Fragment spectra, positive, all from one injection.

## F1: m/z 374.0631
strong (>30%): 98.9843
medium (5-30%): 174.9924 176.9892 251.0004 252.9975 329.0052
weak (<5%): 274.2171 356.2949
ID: No confident match or formula. Observed at 567 s.

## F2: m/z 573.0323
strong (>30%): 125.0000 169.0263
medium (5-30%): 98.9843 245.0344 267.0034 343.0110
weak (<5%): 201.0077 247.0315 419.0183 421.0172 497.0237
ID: No annotation. Observed at 584 s.

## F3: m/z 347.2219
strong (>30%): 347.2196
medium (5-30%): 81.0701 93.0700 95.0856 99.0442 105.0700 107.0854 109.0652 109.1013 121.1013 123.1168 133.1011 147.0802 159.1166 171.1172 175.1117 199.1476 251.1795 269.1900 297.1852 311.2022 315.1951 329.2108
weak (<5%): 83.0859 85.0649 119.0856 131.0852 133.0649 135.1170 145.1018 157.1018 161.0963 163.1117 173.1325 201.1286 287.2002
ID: No annotation. Observed at 590 s.

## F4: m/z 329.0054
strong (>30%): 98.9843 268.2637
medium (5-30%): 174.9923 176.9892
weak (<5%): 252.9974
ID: No confident match or formula. Observed at 574 s.

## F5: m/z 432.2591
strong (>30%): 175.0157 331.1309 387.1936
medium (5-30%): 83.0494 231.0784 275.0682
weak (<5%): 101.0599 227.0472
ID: Unknown. Observed at 578 s.

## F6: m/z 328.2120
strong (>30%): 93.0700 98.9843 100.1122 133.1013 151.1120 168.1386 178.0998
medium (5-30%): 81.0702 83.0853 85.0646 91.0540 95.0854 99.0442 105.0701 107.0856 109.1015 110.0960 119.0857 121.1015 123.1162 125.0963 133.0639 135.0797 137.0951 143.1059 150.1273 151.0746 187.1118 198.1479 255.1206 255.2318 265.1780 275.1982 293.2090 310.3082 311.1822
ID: Ion formula C17H30NO5+; adduct and structure open. Observed at 591 s.
Assigned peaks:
  81.0702: C6H9+
  83.0853: C6H11+
  85.0646: C5H9O+
  91.0540: C7H7+
  93.0700: C7H9+
  95.0854: C7H11+
  99.0442: C5H7O2+
  105.0701: C8H9+
  107.0856: C8H11+
  109.1015: C8H13+
  119.0857: C9H11+
  121.1015: C9H13+
  123.1162: C9H15+
  125.0963: C8H13O+
  133.1013: C10H13+
  135.0797: C9H11O+
  143.1059: C8H15O2+
  150.1273: C10H16N+
  151.0746: C9H11O2+
  151.1120: C10H15O+
  168.1386: C10H18NO+
  178.0998: C11H14O2+•

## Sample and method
Source given for the study: environmental samples
Instrument: Q Exactive
Study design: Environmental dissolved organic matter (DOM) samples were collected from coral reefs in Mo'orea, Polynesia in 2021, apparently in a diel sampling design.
Setting: coral reef
Material: reef water dissolved organic matter
Title: Moorea2021 Diel PearlJam Recharge
Accession: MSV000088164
